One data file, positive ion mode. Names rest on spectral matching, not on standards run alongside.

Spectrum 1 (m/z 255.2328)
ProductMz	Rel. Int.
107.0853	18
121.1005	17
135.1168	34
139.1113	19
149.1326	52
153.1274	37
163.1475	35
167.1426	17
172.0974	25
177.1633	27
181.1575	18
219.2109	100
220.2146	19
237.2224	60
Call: Ion formula C16H31O2+; adduct and structure open. (p = 1.00). Retention 7.8 min.
Annotated peaks: 107.0853 C8H11+ (loss of C8H20O2); 121.1005 C9H13+ (loss of C7H18O2); 135.1168 C10H15+ (loss of C6H16O2); 139.1113 C9H15O+ (loss of C7H16O); 153.1274 C10H17O+ (loss of C6H14O); 167.1426 C11H19O+ (loss of C5H12O); 177.1633 C13H21+ (loss of C3H10O2); 181.1575 C12H21O+ (loss of C4H10O); 219.2109 C16H27+ (loss of 2 H2O); 237.2224 C16H29O+ (loss of H2O)

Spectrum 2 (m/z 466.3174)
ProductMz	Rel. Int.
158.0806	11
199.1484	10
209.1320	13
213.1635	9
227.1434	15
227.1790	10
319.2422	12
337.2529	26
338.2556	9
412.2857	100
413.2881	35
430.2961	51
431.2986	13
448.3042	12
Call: Level 2: glycocholic acid | C26H43NO6 | [M+H]+ | CC(CCC(O)=NCC(=O)O)C1CCC2C3C(O)CC4CC(O)CCC4(C)C3CC(O)C12C. Compound class: Steroids and steroid derivatives. Retention 3.0 min.
Annotated peaks: 158.0806 C7H12NO3+ (piece *C(C)CCC(O)=NCC(=O)O); 199.1484 C15H19+; 209.1320 C16H17+; 213.1635 C16H21+; 227.1434 C16H19O+; 227.1790 C17H23+; 319.2422 C24H31+ (loss of C2H13NO6); 337.2529 C24H33O+ (loss of C2H11NO5); 412.2857 C26H38NO3+ (loss of 3 H2O); 430.2961 C26H40NO4+ (loss of 2 H2O); 448.3042 C26H42NO5+ (loss of H2O)

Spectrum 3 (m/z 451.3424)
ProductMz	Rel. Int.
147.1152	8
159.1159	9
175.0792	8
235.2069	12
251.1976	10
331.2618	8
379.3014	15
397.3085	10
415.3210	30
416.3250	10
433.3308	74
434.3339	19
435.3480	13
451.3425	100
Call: Ion formula C27H47O5+; adduct and structure open. (p = 0.98). Retention 4.8 min.
Annotated peaks: 159.1159 C12H15+; 235.2069 C16H27O+; 331.2618 C22H35O2+ (loss of C5H12O3); 379.3014 C27H39O+ (loss of H8O4); 397.3085 C27H41O2+ (loss of 3 H2O); 415.3210 C27H43O3+ (loss of 2 H2O); 433.3308 C27H45O4+ (loss of H2O); 451.3425 C27H47O5+ (precursor)

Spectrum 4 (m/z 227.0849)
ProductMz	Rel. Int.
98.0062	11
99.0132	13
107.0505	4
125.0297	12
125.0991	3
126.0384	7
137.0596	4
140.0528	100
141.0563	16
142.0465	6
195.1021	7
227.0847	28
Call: Ion C10H15N2O2S+, likely [M+H]+ of C10H14N2O2S; structure open. Class: Azoles. (p = 0.97). Retention 2.9 min.
Ranked candidates for C10H14N2O2S [M+H]+: CCC(C)(NC(=O)C1CO1)c1nccs1 (in silico) 10%; not listed 90%
Annotated peaks: 98.0062 C4H4NS+ (loss of C6H11NO2); 125.0297 C6H7NS+•; 227.0847 C10H15N2O2S+ (precursor)

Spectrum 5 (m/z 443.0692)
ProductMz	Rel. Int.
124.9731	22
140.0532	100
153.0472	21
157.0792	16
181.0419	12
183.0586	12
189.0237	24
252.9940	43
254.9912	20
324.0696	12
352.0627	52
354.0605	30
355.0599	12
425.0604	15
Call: C14H13F2N8O5S+ fits the precursor and fragments; [M+H]+ of C14H12F2N8O5S. Structure not assigned. Retention 3.7 min.
Annotated peaks: 354.0605 C11H12N7O5S+ (loss of C3HF2N); 425.0604 C14H11F2N8O4S+ (loss of H2O)

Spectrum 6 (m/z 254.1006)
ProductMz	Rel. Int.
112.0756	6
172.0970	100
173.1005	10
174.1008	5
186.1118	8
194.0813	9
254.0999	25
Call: Ion C10H17NNaO5+, likely [M+Na]+ of C10H17NO5; structure open. (p = 0.91). Retention 10.6 min.
Ranked candidates for C10H17NO5 [M+Na]+: 2-[acetyl(2-acetyloxyethyl)amino]ethyl acetate, CC(=O)OCCN(CCOC(C)=O)C(C)=O 42%; (2-acetamido-3-acetyloxybutyl) acetate, CC(=O)NC(COC(C)=O)C(C)OC(C)=O 4%; CC(=O)OCC(COC(C)=O)N(C)C(C)=O (in silico) 3%; not listed 51%
Annotated peaks: 112.0756 C6H10NO+ (loss of C4H7NaO4); 172.0970 C8H14NO3+ (loss of C2H3NaO2); 186.1118 C9H16NO3+ (loss of CHNaO2); 194.0813 C10H12NO3+ (loss of H5NaO2); 254.0999 C10H17NNaO5+ (precursor)

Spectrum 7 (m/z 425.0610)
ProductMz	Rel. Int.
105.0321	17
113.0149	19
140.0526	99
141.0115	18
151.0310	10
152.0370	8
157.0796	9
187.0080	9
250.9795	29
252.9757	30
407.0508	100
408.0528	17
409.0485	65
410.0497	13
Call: Ion C17H24Cl3N2O2S+, likely [M+H]+ of C17H23Cl3N2O2S; structure open. Class: Fatty Acyls. (p = 0.98). Retention 4.2 min.
Annotated peaks: 113.0149 C6H6Cl+; 141.0115 C5H5N2OS+; 151.0310 C9H8Cl+; 157.0796 C7H13N2S+; 407.0508 C17H22Cl3N2OS+ (loss of H2O)

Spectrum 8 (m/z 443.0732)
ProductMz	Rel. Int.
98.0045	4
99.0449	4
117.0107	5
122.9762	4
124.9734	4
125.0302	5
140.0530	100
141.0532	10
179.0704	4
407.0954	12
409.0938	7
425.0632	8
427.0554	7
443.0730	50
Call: Ion C17H26Cl3N2O3S+, likely [M+H]+ of C17H25Cl3N2O3S; structure open. Class: Fatty Acyls. (p = 0.97). Retention 3.3 min.
Annotated peaks: 179.0704 C10H11O3+; 407.0954 C17H25Cl2N2O3S+ (loss of HCl); 425.0632 C17H24Cl3N2O2S+ (loss of H2O); 443.0730 C17H26Cl3N2O3S+ (precursor)

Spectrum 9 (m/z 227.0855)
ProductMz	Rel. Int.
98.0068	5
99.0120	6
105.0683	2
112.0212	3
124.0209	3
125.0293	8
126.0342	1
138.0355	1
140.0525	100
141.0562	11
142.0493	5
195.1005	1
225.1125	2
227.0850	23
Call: Ion C10H15N2O2S+, likely [M+H]+ of C10H14N2O2S; structure open. Class: Azoles. (p = 0.98). Retention 2.9 min.
Ranked candidates for C10H14N2O2S [M+H]+: CCC(C)(NC(=O)C1CO1)c1nccs1 (in silico) 10%; not listed 90%
Annotated peaks: 98.0068 C4H4NS+ (loss of C6H11NO2); 227.0850 C10H15N2O2S+ (precursor)

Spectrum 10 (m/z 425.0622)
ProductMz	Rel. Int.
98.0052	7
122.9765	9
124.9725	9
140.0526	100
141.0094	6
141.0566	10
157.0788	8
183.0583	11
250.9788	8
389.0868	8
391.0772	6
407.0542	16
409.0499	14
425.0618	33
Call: Ion C17H24Cl3N2O2S+, likely [M+H]+ of C17H23Cl3N2O2S; structure open. Class: Fatty Acyls. (p = 0.95). Retention 4.5 min.
Annotated peaks: 98.0052 C4H4NS+; 122.9765 C4H5Cl2+; 141.0094 C7H6ClO+; 183.0583 C8H11N2OS+; 389.0868 C17H23Cl2N2O2S+ (loss of HCl); 425.0618 C17H24Cl3N2O2S+ (precursor)

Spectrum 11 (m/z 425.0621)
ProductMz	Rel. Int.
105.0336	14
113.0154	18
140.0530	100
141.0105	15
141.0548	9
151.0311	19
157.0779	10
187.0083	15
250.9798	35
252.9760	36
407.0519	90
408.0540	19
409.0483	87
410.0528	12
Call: Ion C17H24Cl3N2O2S+, likely [M+H]+ of C17H23Cl3N2O2S; structure open. Class: Fatty Acyls. (p = 0.99). Retention 4.3 min.
Annotated peaks: 105.0336 C7H5O+; 113.0154 C6H6Cl+; 141.0105 C7H6ClO+; 151.0311 C9H8Cl+; 157.0779 C9H14Cl+; 407.0519 C17H22Cl3N2OS+ (loss of H2O)

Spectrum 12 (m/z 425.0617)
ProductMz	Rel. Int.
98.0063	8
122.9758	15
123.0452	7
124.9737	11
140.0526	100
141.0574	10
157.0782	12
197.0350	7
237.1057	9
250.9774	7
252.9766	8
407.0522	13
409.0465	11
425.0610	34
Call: Ion C17H24Cl3N2O2S+, likely [M+H]+ of C17H23Cl3N2O2S; structure open. Class: Fatty Acyls. (p = 0.96). Retention 4.6 min.
Annotated peaks: 98.0063 C4H4NS+; 122.9758 C4H5Cl2+; 157.0782 C9H14Cl+; 237.1057 C11H22ClOS+ (loss of C6H2Cl2N2O); 250.9774 C10H10Cl3O+ (loss of C7H14N2OS); 407.0522 C17H22Cl3N2OS+ (loss of H2O); 425.0610 C17H24Cl3N2O2S+ (precursor)

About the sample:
Source: Cyanobacteria
Acquired on: maXis
Data set: Cyanobacteria Plate 32 33 34
